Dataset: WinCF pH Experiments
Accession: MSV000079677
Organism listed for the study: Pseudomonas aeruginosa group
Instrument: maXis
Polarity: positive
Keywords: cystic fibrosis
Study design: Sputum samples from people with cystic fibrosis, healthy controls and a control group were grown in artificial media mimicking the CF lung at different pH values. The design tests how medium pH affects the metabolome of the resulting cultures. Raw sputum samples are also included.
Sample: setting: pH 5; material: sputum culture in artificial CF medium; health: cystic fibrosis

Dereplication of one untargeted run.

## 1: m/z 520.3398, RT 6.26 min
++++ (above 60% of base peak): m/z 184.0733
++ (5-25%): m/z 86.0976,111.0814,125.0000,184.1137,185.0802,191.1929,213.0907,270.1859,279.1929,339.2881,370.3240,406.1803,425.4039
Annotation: Main product ions: 339.2881 C21H39O3+, 184.0733 C5H15NO4P+. Ion C26H51NO7P+, likely [M+H]+ of C26H50NO7P; structure open. Class: Glycerophospholipids. Confidence 0.95.

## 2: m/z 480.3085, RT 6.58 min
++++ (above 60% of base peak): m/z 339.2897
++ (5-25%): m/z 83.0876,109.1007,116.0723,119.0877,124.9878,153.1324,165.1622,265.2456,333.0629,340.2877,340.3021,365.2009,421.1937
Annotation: Fragments are those of a lysophosphatidylethanolamine. Mass fits LPE 18:1, C23H46NO7P, as [M+H]+. The chain is known only by its carbons and double bonds.

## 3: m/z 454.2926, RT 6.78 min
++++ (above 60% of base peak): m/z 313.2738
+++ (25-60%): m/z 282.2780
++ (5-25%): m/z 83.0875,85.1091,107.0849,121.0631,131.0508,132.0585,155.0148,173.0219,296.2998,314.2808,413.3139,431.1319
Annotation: Fragments are those of a lysophosphatidylethanolamine. Mass fits LPE 16:0, C21H44NO7P, as [M+H]+.

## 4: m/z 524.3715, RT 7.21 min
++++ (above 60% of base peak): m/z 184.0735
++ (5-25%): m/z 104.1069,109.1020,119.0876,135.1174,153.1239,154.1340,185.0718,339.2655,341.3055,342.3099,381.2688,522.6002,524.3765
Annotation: Main product ions: 341.3055 C21H41O3+, 339.2655 C17H40O4P+, 184.0735 C5H15NO4P+, 104.1069 C5H14NO+. Level 3: LPC 18:0 | C26H54NO7P | [M+H]+.

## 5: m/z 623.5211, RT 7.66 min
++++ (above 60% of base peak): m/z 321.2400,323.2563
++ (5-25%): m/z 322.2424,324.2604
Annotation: Ion formula C36H72NaO6+; adduct and structure open. Confidence 0.94.

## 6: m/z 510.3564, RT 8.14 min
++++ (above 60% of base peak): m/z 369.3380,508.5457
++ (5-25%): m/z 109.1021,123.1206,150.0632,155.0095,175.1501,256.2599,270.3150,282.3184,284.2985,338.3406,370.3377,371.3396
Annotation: Main product ions: 369.3380 C23H45O3+, 338.3406 C22H44NO+, 155.0095 C3H8O5P+. LPE 20:0, C25H52NO7P, [M+H]+; lysophosphatidylethanolamine by its class-specific fragments.

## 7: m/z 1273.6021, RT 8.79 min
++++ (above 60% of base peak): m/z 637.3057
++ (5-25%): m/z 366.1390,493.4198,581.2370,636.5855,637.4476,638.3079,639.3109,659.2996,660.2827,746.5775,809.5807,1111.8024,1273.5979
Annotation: No annotation.

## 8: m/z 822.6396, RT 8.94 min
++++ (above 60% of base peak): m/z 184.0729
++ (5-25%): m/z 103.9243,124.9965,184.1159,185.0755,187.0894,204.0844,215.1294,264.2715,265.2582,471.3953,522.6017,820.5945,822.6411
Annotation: Peaks explained: 471.3953 C28H56O3P+, 184.0729 C5H15NO4P+. [M+H]+ of PC O-40:5, C48H88NO7P (rule-based lipid annotation).

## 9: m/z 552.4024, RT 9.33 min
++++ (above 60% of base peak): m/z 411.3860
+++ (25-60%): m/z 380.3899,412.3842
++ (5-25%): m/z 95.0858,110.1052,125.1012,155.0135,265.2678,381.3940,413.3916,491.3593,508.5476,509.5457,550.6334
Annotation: Fragment formulas: 380.3899 C25H50NO+, 95.0858 C7H11+. Level 3: LPE 23:0 | C28H58NO7P | [M+H]+.

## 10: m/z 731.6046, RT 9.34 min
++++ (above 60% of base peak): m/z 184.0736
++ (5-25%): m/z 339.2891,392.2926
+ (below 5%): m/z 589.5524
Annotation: SM 36:1;O2, C41H83N2O6P, [M+H]+; sphingomyelin by its class-specific fragments.

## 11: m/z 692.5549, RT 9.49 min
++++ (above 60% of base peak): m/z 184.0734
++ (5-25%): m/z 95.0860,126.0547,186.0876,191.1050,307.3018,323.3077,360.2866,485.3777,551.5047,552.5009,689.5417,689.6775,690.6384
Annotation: Fragment formulas: 551.5047 C35H67O4+, 186.0876 C5H17NO4P+, 184.0734 C5H15NO4P+, 95.0860 C7H11+. Level 3: PC O-30:0 | C38H78NO7P | [M+H]+.

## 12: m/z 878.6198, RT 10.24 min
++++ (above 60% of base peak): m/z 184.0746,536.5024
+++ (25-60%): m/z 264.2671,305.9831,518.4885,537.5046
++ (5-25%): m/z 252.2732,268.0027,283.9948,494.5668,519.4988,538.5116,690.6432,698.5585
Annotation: Not annotated.

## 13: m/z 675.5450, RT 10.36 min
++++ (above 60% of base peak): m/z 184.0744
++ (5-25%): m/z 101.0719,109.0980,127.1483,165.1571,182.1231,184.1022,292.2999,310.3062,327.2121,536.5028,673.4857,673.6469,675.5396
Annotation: Fragment formulas: 536.5028 C34H66NO3+, 292.2999 C20H38N+, 184.0744 C12H10NO+, 127.1483 C9H19+. sphingomyelin; SM 32:1;O2; C37H75N2O6P; [M+H]+.

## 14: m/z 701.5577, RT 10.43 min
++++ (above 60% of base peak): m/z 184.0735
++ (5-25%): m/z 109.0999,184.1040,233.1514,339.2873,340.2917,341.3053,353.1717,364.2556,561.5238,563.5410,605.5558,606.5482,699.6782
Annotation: [M+H]+ of SM 34:2;O2, C39H77N2O6P (rule-based lipid annotation).

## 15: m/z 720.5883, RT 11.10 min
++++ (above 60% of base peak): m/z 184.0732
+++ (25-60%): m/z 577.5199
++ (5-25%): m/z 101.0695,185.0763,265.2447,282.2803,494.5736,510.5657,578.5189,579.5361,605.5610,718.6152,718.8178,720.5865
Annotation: Fragments: 577.5199 C37H69O4+, 184.0732 C5H15NO4P+. Level 3: PC O-32:0 | C40H82NO7P | [M+H]+.

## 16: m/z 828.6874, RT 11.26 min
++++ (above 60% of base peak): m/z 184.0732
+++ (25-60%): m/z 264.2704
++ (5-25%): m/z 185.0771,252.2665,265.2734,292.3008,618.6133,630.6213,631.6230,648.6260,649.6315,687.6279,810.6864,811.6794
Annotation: Main product ions: 687.6279 C45H83O4+, 649.6315 C46H81O+, 648.6260 C42H82NO3+, 292.3008 C20H38N+, 184.0732 C5H15NO4P+. [M+H]+ of PC O-40:2, C48H94NO7P (rule-based lipid annotation).

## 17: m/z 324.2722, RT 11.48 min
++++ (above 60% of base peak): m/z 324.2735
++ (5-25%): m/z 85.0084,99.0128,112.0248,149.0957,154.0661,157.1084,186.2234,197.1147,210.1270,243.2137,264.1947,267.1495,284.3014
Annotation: No annotation.

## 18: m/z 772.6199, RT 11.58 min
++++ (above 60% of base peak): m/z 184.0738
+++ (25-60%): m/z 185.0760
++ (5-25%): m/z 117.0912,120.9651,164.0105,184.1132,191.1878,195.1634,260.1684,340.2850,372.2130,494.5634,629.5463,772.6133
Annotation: Assigned ions: 629.5463 C41H73O4+, 494.5634 C34H72N+, 372.2130 C15H35NO7P+, 340.2850 C20H38NO3+, 184.0738 C5H15NO4P+, 164.0105 C4H7NO4P+. [M+H]+ of PC O-36:2, C44H86NO7P (rule-based lipid annotation).

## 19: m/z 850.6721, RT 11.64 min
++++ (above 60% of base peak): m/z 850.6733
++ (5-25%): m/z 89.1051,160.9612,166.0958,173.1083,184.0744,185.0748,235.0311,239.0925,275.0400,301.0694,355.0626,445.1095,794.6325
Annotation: Level 3: PC O-42:5 | C50H92NO7P | [M+H]+.

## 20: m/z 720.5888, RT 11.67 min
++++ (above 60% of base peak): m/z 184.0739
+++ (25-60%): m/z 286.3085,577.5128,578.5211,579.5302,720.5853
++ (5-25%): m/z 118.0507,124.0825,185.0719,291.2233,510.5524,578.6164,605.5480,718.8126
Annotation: Assigned ions: 605.5480 C39H73O4+, 579.5302 C37H71O4+, 286.3085 C18H40NO+, 184.0739 C5H15NO4P+, 118.0507 C4H8NO3+. Lipid: PC O-32:0 (C40H82NO7P, [M+H]+).

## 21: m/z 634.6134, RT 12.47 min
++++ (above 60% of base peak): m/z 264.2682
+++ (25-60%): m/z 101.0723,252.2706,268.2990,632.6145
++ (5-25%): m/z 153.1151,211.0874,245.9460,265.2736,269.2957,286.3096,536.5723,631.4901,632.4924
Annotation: Lipid: Cer 18:1;O2/23:1 (C41H79NO3, [M+H]+).

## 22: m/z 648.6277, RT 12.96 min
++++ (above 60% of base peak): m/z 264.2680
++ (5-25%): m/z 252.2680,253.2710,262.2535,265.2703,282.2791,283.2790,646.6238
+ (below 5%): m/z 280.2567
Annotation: Fragment formulas: 282.2791 C18H36NO+, 264.2680 C18H34N+. Head-group and chain ions give ceramide: Cer 18:1;O2/24:1, C42H81NO3, [M+H]+. Double-bond positions are not determined.

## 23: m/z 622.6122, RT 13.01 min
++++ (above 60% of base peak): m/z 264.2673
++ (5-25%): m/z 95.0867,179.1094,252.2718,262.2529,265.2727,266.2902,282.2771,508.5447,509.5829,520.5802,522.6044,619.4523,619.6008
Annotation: Assigned ions: 282.2771 C18H36NO+, 264.2673 C18H34N+. Level 3: Cer 18:1;O2/22:0 | C40H79NO3 | [M+H]+.

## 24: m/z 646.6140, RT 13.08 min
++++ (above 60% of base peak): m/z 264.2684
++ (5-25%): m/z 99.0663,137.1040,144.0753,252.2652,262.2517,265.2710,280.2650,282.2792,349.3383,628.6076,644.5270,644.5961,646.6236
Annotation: Main product ions: 282.2792 C18H36NO+, 280.2650 C18H34NO+, 264.2684 C18H34N+, 262.2517 C18H32N+. Fragments are those of a ceramide. Mass fits Cer 18:1;O2/24:2, C42H79NO3, as [M+H]+.
